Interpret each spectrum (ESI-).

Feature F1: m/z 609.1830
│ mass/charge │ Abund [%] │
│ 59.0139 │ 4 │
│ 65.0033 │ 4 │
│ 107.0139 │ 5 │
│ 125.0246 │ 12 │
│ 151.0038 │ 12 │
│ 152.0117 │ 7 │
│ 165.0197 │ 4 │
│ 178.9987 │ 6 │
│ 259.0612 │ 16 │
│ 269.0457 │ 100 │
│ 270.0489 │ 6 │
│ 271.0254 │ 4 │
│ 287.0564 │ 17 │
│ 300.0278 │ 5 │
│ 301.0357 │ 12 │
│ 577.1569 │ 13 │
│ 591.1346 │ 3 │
C28H33O15-; most likely C28H34O15 as [M-H]-. No structure assigned. Class: Flavonoids. Collision energy 27.5.
Peak formulas, by exact mass: 577.1569: C27H29O14- | 301.0357: C15H9O7- | 287.0564: C15H11O6- | 269.0457: C15H9O5- | 259.0612: C14H11O5- | 165.0197: C8H5O4- | 125.0246: C6H5O3- | 65.0033: C4HO-

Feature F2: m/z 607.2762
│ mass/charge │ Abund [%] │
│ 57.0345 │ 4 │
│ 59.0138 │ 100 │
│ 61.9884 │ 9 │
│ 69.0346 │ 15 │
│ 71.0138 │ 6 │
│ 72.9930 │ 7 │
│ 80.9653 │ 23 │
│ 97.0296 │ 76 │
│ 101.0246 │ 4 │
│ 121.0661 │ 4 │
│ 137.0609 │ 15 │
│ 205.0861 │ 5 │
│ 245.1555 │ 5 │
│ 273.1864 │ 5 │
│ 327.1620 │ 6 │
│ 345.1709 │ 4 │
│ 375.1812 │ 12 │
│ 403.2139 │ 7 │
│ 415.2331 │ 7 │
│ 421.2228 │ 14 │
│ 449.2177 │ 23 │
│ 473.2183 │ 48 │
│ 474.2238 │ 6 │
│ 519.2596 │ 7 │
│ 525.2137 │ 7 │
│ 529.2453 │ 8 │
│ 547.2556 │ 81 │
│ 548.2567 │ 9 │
Composition C31H43O12-; not identified further. Collision energy 27.5.
Peak formulas, by exact mass: 547.2556: C29H39O10- | 529.2453: C29H37O9- | 525.2137: C29H33O9- | 519.2596: C28H39O9- | 473.2183: C26H33O8- | 449.2177: C24H33O8- | 421.2228: C23H33O7- | 415.2331: C21H35O8- | 403.2139: C23H31O6- | 375.1812: C21H27O6- | 345.1709: C20H25O5- | 273.1864: C18H25O2- | 245.1555: C16H21O2- | 137.0609: C8H9O2- | 121.0661: C8H9O- | 101.0246: C4H5O3- | 97.0296: C5H5O2- | 72.9930: C2HO3- | 71.0138: C3H3O2- | 69.0346: C4H5O- | 59.0138: C2H3O2- | 57.0345: C3H5O-

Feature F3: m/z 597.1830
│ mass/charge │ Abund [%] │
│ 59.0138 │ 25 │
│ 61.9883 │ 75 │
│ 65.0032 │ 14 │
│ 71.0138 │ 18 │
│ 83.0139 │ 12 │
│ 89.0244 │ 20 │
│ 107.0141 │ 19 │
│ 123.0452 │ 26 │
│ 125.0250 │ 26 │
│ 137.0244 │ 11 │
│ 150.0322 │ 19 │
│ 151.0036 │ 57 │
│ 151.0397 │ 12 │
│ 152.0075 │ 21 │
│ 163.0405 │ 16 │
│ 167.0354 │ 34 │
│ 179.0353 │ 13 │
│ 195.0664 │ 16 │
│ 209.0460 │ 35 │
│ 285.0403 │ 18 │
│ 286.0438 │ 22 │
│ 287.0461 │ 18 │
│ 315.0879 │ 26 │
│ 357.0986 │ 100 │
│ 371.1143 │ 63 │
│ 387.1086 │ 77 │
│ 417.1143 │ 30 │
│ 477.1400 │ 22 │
Composition C27H33O15-; not identified further. Collision energy 27.5.
Peak formulas, by exact mass: 477.1400: C23H25O11- | 387.1086: C20H19O8- | 371.1143: C20H19O7- | 357.0986: C19H17O7- | 315.0879: C17H15O6- | 285.0403: C15H9O6- | 209.0460: C10H9O5- | 195.0664: C10H11O4- | 179.0353: C9H7O4- | 167.0354: C8H7O4- | 163.0405: C9H7O3- | 151.0397: C8H7O3- | 150.0322: C8H6O3-• | 137.0244: C7H5O3- | 125.0250: C6H5O3- | 123.0452: C7H7O2- | 89.0244: C3H5O3- | 83.0139: C4H3O2- | 71.0138: C3H3O2- | 65.0032: C4HO- | 59.0138: C2H3O2-

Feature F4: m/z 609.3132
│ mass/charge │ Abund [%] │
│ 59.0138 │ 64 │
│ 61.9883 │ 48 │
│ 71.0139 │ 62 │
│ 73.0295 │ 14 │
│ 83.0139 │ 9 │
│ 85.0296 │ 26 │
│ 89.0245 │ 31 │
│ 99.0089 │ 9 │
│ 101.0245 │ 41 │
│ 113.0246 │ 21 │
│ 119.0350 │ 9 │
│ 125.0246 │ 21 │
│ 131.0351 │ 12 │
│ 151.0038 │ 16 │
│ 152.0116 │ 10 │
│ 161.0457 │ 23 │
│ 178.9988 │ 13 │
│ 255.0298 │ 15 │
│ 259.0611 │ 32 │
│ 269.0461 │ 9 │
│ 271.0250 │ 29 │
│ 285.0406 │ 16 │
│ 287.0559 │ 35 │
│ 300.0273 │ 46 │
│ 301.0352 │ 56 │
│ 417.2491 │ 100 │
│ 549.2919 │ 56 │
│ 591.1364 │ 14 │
Composition C28H49O14-; not identified further. Collision energy 27.5.
Peak formulas, by exact mass: 549.2919: C26H45O12- | 417.2491: C21H37O8- | 301.0352: C15H9O7- | 300.0273: C15H8O7-• | 287.0559: C15H11O6- | 285.0406: C15H9O6- | 269.0461: C15H9O5- | 259.0611: C14H11O5- | 161.0457: C6H9O5- | 152.0116: C7H4O4-• | 131.0351: C5H7O4- | 125.0246: C6H5O3- | 119.0350: C4H7O4- | 113.0246: C5H5O3- | 101.0245: C4H5O3- | 99.0089: C4H3O3- | 89.0245: C3H5O3- | 85.0296: C4H5O2- | 83.0139: C4H3O2- | 73.0295: C3H5O2- | 71.0139: C3H3O2- | 59.0138: C2H3O2-

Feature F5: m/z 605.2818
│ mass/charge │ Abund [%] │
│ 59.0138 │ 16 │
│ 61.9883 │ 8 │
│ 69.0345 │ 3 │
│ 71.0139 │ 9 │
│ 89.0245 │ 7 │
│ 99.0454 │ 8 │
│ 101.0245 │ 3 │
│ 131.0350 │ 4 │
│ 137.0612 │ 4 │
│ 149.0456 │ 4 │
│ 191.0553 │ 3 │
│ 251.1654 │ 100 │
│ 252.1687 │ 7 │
Composition C28H45O14-; not identified further. Collision energy 27.5.
Peak formulas, by exact mass: 251.1654: C15H23O3- | 137.0612: C8H9O2- | 131.0350: C5H7O4- | 99.0454: C5H7O2- | 89.0245: C3H5O3- | 71.0139: C3H3O2- | 59.0138: C2H3O2-

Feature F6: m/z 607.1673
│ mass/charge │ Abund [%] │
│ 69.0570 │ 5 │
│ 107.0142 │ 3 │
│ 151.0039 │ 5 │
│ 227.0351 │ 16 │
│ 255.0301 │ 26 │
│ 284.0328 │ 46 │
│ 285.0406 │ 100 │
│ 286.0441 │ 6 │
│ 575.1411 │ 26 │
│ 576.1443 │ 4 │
C28H31O15-; most likely C28H32O15 as [M-H]-. No structure assigned. Class: Flavonoids. Collision energy 27.5.
Peak formulas, by exact mass: 575.1411: C27H27O14- | 285.0406: C15H9O6- | 284.0328: C15H8O6-• | 227.0351: C13H7O4-

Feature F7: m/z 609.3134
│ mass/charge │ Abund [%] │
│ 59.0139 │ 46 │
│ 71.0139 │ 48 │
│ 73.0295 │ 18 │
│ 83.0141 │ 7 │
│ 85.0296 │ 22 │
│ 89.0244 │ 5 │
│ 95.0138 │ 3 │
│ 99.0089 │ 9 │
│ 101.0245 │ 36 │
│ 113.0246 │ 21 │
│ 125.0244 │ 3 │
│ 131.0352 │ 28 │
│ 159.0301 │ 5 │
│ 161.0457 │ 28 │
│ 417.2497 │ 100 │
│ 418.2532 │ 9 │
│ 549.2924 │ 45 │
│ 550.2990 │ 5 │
Composition C28H49O14-; not identified further. Collision energy 27.5.
Peak formulas, by exact mass: 549.2924: C26H45O12- | 417.2497: C21H37O8- | 161.0457: C6H9O5- | 159.0301: C6H7O5- | 131.0352: C5H7O4- | 113.0246: C5H5O3- | 101.0245: C4H5O3- | 99.0089: C4H3O3- | 89.0244: C3H5O3- | 85.0296: C4H5O2- | 83.0141: C4H3O2- | 73.0295: C3H5O2- | 71.0139: C3H3O2- | 59.0139: C2H3O2-

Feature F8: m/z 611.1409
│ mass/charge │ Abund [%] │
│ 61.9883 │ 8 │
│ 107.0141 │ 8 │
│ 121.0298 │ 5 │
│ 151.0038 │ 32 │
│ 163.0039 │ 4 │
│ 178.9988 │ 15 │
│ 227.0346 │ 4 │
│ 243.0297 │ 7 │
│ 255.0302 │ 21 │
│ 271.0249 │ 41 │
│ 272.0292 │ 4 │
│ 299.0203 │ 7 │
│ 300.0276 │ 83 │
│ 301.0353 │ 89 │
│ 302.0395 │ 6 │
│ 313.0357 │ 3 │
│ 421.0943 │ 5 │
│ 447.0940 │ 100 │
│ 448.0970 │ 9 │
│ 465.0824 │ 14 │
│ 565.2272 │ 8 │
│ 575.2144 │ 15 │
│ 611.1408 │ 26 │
C30H27O14-; most likely C30H28O14 as [M-H]-. No structure assigned. Class: Flavonoids. Collision energy 27.5.
Peak formulas, by exact mass: 611.1408: C30H27O14- precursor | 465.0824: C24H17O10- | 447.0940: C21H19O11- | 421.0943: C23H17O8- | 301.0353: C15H9O7- | 300.0276: C15H8O7-• | 243.0297: C13H7O5- | 121.0298: C7H5O2-

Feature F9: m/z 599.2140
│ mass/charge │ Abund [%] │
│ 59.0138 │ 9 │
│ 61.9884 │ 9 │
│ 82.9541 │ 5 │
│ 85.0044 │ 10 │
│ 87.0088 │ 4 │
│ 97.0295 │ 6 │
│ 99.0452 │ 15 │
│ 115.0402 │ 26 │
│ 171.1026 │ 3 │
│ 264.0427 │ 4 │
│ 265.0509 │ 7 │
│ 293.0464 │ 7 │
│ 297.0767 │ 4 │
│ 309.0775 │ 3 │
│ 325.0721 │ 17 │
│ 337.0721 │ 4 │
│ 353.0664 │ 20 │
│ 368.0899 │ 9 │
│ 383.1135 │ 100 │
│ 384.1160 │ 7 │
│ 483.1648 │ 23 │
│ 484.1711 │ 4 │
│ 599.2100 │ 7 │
Composition C31H35O12-; not identified further. Class: Tannins. Collision energy 27.5.
Peak formulas, by exact mass: 599.2100: C31H35O12- precursor | 383.1135: C21H19O7- | 353.0664: C19H13O7- | 337.0721: C19H13O6- | 325.0721: C18H13O6- | 297.0767: C17H13O5- | 293.0464: C17H9O5- | 265.0509: C16H9O4- | 115.0402: C5H7O3- | 99.0452: C5H7O2- | 97.0295: C5H5O2- | 59.0138: C2H3O2-

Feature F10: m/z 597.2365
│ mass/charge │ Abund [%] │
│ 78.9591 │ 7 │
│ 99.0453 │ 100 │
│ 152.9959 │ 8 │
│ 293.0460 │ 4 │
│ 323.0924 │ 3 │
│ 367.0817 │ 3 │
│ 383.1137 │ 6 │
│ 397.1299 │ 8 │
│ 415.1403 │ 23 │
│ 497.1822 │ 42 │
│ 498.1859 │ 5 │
Composition C32H37O11-; not identified further. Collision energy 27.5.
Peak formulas, by exact mass: 497.1822: C27H29O9- | 415.1403: C22H23O8- | 397.1299: C22H21O7- | 383.1137: C21H19O7- | 293.0460: C17H9O5- | 99.0453: C5H7O2-

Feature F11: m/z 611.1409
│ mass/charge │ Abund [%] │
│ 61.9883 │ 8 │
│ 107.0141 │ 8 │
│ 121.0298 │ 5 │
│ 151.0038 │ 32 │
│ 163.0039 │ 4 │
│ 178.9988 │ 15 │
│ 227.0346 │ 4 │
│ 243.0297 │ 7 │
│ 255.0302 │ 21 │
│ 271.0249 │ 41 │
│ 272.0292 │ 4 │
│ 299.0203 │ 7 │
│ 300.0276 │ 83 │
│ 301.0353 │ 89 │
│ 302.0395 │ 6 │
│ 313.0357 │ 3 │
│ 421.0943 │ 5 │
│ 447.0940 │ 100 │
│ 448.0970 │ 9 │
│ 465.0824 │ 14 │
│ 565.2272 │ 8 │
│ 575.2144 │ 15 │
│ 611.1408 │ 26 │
C30H27O14-; most likely C30H28O14 as [M-H]-. No structure assigned. Class: Flavonoids. Collision energy 27.5.
Peak formulas, by exact mass: 611.1408: C30H27O14- precursor | 465.0824: C24H17O10- | 447.0940: C21H19O11- | 421.0943: C23H17O8- | 301.0353: C15H9O7- | 300.0276: C15H8O7-• | 243.0297: C13H7O5- | 121.0298: C7H5O2-

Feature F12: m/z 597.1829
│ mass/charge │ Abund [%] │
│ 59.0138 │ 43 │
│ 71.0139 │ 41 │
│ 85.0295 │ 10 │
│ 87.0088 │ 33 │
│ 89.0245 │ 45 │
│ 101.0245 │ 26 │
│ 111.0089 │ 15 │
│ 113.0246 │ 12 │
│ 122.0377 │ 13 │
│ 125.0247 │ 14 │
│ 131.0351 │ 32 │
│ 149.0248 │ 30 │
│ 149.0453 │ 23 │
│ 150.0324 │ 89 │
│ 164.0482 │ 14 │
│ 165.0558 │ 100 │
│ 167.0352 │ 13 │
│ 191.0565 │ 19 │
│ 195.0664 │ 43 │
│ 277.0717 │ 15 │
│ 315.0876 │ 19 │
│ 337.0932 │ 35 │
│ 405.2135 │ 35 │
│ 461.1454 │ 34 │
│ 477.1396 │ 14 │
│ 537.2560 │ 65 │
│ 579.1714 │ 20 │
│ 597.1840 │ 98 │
Composition C27H33O15-; not identified further. Collision energy 27.5.
Peak formulas, by exact mass: 597.1840: C27H33O15- precursor | 579.1714: C27H31O14- | 477.1396: C23H25O11- | 461.1454: C23H25O10- | 337.0932: C16H17O8- | 315.0876: C17H15O6- | 277.0717: C14H13O6- | 195.0664: C10H11O4- | 191.0565: C7H11O6- | 167.0352: C8H7O4- | 165.0558: C9H9O3- | 164.0482: C9H8O3-• | 150.0324: C8H6O3-• | 149.0453: C5H9O5- | 149.0248: C8H5O3- | 131.0351: C5H7O4- | 125.0247: C6H5O3- | 122.0377: C7H6O2-• | 113.0246: C5H5O3- | 111.0089: C5H3O3- | 101.0245: C4H5O3- | 89.0245: C3H5O3- | 87.0088: C3H3O3- | 85.0295: C4H5O2- | 71.0139: C3H3O2- | 59.0138: C2H3O2-

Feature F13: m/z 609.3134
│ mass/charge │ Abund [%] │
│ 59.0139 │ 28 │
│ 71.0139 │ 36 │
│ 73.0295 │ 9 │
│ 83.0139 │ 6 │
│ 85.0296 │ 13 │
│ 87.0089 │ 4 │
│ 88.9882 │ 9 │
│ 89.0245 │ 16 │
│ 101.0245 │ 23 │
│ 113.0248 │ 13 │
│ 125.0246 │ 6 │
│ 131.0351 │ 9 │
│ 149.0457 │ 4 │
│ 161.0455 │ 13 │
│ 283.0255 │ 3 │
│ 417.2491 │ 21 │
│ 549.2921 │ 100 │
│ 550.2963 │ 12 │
Composition C28H49O14-; not identified further. Collision energy 27.5.
Peak formulas, by exact mass: 549.2921: C26H45O12- | 417.2491: C21H37O8- | 161.0455: C6H9O5- | 131.0351: C5H7O4- | 125.0246: C6H5O3- | 113.0248: C5H5O3- | 101.0245: C4H5O3- | 89.0245: C3H5O3- | 88.9882: C2HO4- | 85.0296: C4H5O2- | 83.0139: C4H3O2- | 73.0295: C3H5O2- | 71.0139: C3H3O2- | 59.0139: C2H3O2-

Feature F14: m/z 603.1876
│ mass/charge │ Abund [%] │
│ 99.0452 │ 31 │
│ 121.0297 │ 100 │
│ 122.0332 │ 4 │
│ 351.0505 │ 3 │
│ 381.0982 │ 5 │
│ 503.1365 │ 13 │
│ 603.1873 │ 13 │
C33H31O11-; most likely C33H32O11 as [M-H]-. No structure assigned. Class: Tannins. Collision energy 27.5.
Peak formulas, by exact mass: 603.1873: C33H31O11- precursor | 503.1365: C28H23O9- | 381.0982: C21H17O7- | 121.0297: C7H5O2- | 99.0452: C5H7O2-

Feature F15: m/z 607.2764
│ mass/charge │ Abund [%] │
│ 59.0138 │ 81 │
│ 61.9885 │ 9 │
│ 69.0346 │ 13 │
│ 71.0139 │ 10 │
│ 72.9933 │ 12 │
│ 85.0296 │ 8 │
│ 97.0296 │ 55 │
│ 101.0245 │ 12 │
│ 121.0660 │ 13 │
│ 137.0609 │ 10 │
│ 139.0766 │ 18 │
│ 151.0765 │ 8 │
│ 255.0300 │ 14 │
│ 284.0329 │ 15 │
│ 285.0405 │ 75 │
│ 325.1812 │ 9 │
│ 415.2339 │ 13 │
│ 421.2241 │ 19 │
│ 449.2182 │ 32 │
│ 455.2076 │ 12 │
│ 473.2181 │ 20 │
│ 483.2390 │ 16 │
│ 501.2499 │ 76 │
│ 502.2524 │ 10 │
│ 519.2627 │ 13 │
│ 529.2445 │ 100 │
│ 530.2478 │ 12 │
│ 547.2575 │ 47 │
Composition C31H43O12-; not identified further. Collision energy 27.5.
Peak formulas, by exact mass: 547.2575: C29H39O10- | 529.2445: C29H37O9- | 501.2499: C28H37O8- | 483.2390: C28H35O7- | 473.2181: C26H33O8- | 455.2076: C26H31O7- | 449.2182: C24H33O8- | 421.2241: C23H33O7- | 415.2339: C21H35O8- | 325.1812: C21H25O3- | 285.0405: C15H9O6- | 284.0329: C15H8O6-• | 151.0765: C9H11O2- | 139.0766: C8H11O2- | 137.0609: C8H9O2- | 121.0660: C8H9O- | 101.0245: C4H5O3- | 97.0296: C5H5O2- | 85.0296: C4H5O2- | 72.9933: C2HO3- | 71.0139: C3H3O2- | 69.0346: C4H5O- | 59.0138: C2H3O2-

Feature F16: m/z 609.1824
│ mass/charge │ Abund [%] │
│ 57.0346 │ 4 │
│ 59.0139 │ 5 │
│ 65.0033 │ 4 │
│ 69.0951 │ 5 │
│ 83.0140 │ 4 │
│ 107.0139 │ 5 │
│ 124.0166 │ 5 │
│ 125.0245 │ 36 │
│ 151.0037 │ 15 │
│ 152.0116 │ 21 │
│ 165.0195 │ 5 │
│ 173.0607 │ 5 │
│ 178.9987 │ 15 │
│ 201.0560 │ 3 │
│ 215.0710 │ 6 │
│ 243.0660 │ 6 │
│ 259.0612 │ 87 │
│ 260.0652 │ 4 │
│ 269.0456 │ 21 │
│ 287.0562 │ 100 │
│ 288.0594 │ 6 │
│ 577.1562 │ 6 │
C28H33O15-; most likely C28H34O15 as [M-H]-. No structure assigned. Class: Flavonoids. Collision energy 27.5.
Peak formulas, by exact mass: 577.1562: C27H29O14- | 287.0562: C15H11O6- | 269.0456: C15H9O5- | 259.0612: C14H11O5- | 243.0660: C14H11O4- | 215.0710: C13H11O3- | 173.0607: C11H9O2- | 165.0195: C8H5O4- | 152.0116: C7H4O4-• | 125.0245: C6H5O3- | 83.0140: C4H3O2- | 59.0139: C2H3O2- | 57.0346: C3H5O-

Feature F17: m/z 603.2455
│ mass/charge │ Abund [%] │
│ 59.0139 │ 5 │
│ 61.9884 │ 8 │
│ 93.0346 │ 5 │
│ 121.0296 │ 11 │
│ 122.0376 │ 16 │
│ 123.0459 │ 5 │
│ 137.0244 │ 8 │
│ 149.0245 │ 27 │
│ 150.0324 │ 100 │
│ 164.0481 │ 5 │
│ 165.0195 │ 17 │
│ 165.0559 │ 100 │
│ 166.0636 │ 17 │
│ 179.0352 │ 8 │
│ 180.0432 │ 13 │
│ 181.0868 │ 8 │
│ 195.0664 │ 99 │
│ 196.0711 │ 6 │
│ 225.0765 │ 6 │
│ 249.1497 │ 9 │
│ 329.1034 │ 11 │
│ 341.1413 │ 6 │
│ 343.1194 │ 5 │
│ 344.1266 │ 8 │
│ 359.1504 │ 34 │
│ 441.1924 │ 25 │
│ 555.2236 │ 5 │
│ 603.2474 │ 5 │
C31H39O12-; most likely C31H40O12 as [M-H]-. No structure assigned. Class: Dibenzylbutane lignans. Collision energy 27.5.
Peak formulas, by exact mass: 603.2474: C31H39O12- precursor | 555.2236: C30H35O10- | 441.1924: C25H29O7- | 359.1504: C20H23O6- | 343.1194: C19H19O6- | 329.1034: C18H17O6- | 249.1497: C15H21O3- | 225.0765: C11H13O5- | 195.0664: C10H11O4- | 181.0868: C10H13O3- | 180.0432: C9H8O4-• | 179.0352: C9H7O4- | 166.0636: C9H10O3-• | 165.0559: C9H9O3- | 165.0195: C8H5O4- | 150.0324: C8H6O3-• | 149.0245: C8H5O3- | 137.0244: C7H5O3- | 123.0459: C7H7O2- | 122.0376: C7H6O2-• | 121.0296: C7H5O2- | 93.0346: C6H5O- | 59.0139: C2H3O2-
Candidates for C31H40O12 [M-H]-, with the chance of each: 18% COc1cc(C(O)C(CO)Oc2ccc(C(O)C(CO)Oc3c(OC)cc(CCCO)cc3OC)cc2OC)ccc1O | 11% COc1cc(C(O)C(CO)Oc2c(OC)cc(C(O)C(CO)Oc3ccc(CCCO)cc3OC)cc2OC)ccc1O (in silico) | 71% other

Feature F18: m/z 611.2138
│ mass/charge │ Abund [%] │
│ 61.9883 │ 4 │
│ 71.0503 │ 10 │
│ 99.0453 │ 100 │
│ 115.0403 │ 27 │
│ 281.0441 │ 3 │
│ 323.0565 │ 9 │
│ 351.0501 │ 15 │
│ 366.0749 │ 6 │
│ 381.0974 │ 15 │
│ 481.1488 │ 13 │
Composition C32H35O12-; not identified further. Collision energy 27.5.
Peak formulas, by exact mass: 381.0974: C21H17O7- | 323.0565: C18H11O6- | 115.0403: C5H7O3- | 99.0453: C5H7O2- | 71.0503: C4H7O-

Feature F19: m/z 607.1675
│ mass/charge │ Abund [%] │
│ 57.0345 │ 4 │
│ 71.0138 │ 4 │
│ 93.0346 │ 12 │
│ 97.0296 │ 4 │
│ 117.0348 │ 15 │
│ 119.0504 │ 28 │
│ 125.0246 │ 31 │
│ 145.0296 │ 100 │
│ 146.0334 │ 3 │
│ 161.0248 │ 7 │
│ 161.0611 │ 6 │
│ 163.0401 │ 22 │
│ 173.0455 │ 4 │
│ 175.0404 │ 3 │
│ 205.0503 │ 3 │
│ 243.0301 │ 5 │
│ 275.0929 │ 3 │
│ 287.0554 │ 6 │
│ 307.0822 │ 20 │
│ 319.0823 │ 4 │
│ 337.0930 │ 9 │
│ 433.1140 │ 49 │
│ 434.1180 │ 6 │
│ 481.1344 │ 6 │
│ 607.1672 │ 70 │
C28H31O15-; most likely C28H32O15 as [M-H]-. No structure assigned. Collision energy 27.5.
Peak formulas, by exact mass: 607.1672: C28H31O15- precursor | 433.1140: C21H21O10- | 337.0930: C16H17O8- | 319.0823: C16H15O7- | 307.0822: C15H15O7- | 243.0301: C13H7O5- | 173.0455: C7H9O5- | 163.0401: C9H7O3- | 161.0611: C10H9O2- | 161.0248: C9H5O3- | 145.0296: C9H5O2- | 125.0246: C6H5O3- | 119.0504: C8H7O- | 117.0348: C8H5O- | 93.0346: C6H5O-

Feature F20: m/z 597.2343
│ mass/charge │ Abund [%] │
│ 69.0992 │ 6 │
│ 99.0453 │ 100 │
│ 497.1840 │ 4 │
C32H37O11-; most likely C32H38O11 as [M-H]-. No structure assigned. Collision energy 27.5.
Peak formulas, by exact mass: 99.0453: C5H7O2-

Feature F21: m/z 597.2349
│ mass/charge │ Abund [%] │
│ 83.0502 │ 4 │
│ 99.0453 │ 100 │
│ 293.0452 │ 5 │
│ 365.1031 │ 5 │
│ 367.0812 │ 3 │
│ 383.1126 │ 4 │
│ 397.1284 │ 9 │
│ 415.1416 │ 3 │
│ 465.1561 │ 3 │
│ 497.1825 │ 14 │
C32H37O11-; most likely C32H38O11 as [M-H]-. No structure assigned. Collision energy 27.5.
Peak formulas, by exact mass: 497.1825: C27H29O9- | 365.1031: C21H17O6- | 293.0452: C17H9O5- | 99.0453: C5H7O2-

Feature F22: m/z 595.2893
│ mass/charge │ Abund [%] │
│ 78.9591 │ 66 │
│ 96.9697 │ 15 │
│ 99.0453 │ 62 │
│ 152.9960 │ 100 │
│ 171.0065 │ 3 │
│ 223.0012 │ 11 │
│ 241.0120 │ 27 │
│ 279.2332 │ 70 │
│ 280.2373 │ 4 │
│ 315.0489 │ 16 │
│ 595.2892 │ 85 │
Lipid: LPI 18:2 (C27H49O12P, [M-H]-). Collision energy 27.5.
Peak formulas, by exact mass: 595.2892: C27H48O12P- precursor | 315.0489: C9H16O10P- | 279.2332: C18H31O2- | 241.0120: C6H10O8P- | 223.0012: C6H8O7P- | 152.9960: C3H6O5P- | 99.0453: C5H7O2- | 96.9697: H2O4P- | 78.9591: O3P-

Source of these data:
Study organism: Schisandra chinensis
Mass spectrometer: Q Exactive
Study: Reference metabolome of Schisandra chinensis, several tissues, redundant spectra removed
